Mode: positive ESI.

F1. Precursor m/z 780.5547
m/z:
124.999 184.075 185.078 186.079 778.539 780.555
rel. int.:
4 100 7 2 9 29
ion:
- [C5H15NO4P+] - - - [C44H79NO8P+ (precursor)]
Annotation: [M+H]+ of PC 36:5, C44H78NO8P (rule-based lipid annotation). Eluted at 744 s.

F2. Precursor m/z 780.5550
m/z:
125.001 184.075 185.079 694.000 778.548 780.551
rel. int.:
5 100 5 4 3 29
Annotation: Fragments are those of a phosphatidylcholine. Mass fits PC 36:5, C44H78NO8P, as [M+H]+. Sum composition; the individual chains are not resolved. Eluted at 748 s.

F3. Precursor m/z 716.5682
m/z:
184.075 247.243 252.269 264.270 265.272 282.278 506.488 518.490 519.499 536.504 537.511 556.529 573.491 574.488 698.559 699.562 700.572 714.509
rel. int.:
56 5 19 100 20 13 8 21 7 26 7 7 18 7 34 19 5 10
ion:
[C9H12O4+•] - [C17H34N+] [C18H34N+] - [C18H36NO+] - [C34H64NO2+] - - - - - - - - - -
Annotation: Tentative: HexCer 34:1;O3 (C40H77NO9, [M+H]+). Only the total of carbons and double bonds is known. Compound class: hexosylceramide. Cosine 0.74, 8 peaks. Eluted at 748 s.

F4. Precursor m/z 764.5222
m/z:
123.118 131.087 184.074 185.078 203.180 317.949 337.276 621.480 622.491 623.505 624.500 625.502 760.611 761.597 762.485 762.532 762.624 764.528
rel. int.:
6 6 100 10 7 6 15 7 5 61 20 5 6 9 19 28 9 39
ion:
- - [C5H15NO4P+] - [C15H23+] - [C21H37O3+] - - [C41H67O4+] - - - - - - - [C43H75NO8P+ (precursor)]
Annotation: The ion is C43H75NO8P+. Class: Glycerophospholipids. Confidence 0.91. Eluted at 749 s.

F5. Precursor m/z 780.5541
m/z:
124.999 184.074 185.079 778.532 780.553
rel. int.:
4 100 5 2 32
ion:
- [C5H15NO4P+] - - [C44H79NO8P+ (precursor)]
Annotation: phosphatidylcholine; PC 36:5; C44H78NO8P; [M+H]+. Eluted at 750 s.

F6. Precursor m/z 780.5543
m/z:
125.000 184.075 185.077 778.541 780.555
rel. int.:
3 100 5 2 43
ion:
- [C5H15NO4P+] - - [C44H79NO8P+ (precursor)]
Annotation: [M+H]+ of PC 36:5, C44H78NO8P (rule-based lipid annotation). Sum composition; the individual chains are not resolved. Eluted at 751 s.

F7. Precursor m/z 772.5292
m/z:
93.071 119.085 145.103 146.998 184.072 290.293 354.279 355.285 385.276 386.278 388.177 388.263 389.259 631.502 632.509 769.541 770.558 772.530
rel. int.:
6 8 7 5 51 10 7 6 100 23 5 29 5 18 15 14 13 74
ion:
[C7H9+] [C9H11+] [C11H13+] - [C5H15NO4P+] - - [C21H39O4+] [C25H37O3+] - - - - - - - - [C45H75NO7P+ (precursor)]
Annotation: The ion is C45H75NO7P+. Class: Glycerophospholipids. Confidence 0.99. Eluted at 751 s.

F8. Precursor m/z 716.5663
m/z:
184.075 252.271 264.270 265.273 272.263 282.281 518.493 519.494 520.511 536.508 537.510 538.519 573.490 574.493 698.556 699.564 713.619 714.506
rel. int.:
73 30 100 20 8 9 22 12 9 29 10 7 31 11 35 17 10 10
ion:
[C12H10NO+] [C17H34N+] [C18H34N+] - - [C18H36NO+] - - [C34H66NO2+] [C34H66NO3+] - - - - [C40H76NO8+] - - -
Annotation: Tentative: HexCer 34:1;O3 (C40H77NO9, [M+H]+). Only the total of carbons and double bonds is known. Belongs to hexosylceramide. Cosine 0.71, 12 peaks. Eluted at 751 s.

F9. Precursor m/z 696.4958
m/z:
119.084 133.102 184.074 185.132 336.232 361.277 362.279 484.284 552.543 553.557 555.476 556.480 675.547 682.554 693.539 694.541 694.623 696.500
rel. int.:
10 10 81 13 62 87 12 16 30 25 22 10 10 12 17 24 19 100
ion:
- [C10H13+] [C5H15NO4P+] [C14H17+] - - - [C25H43NO6P+] - - [C37H63O3+] - - - - - - [C39H71NO7P+ (precursor)]
Annotation: The ion is C39H71NO7P+. Class: Glycerophospholipids. Confidence 0.96. Eluted at 752 s.

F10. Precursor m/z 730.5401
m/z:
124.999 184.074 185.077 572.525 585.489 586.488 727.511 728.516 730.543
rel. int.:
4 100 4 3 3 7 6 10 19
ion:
- [C5H15NO4P+] - - - - - - [C40H77NO8P+ (precursor)]
Annotation: PC 32:2, C40H76NO8P, [M+H]+; phosphatidylcholine by its class-specific fragments. Sum composition; the individual chains are not resolved. Eluted at 753 s.

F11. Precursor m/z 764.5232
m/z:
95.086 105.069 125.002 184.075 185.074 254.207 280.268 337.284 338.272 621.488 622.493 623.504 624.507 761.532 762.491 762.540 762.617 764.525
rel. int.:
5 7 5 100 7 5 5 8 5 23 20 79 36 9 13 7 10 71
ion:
[C7H11+] [C8H9+] - - - - - - [C20H36NO3+] - - [C41H67O4+] - - - - - [C43H75NO8P+ (precursor)]
Annotation: The ion is C43H75NO8P+. Class: Glycerophospholipids. Confidence 0.96. Eluted at 754 s.

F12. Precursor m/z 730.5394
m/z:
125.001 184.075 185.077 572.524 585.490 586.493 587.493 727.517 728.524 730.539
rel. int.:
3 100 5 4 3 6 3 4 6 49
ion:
- - - - - [C34H69NO4P+] - - - [C40H77NO8P+ (precursor)]
Annotation: Fragments are those of a phosphatidylcholine. Mass fits PC 32:2, C40H76NO8P, as [M+H]+. Eluted at 755 s.

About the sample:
Source: Mus musculus
Acquired on: maXis
This injection: genotype: Cd8a knockout; strain: C57Bl/6; extract: ethanol-water (9:1); material: feces; health: NASH, obesity, CD8KO; time: 6 months; treatment: high-fat diet; antibiotics: none; method: reverse phase C18, ESI positive, maXis Impact HD
Dataset: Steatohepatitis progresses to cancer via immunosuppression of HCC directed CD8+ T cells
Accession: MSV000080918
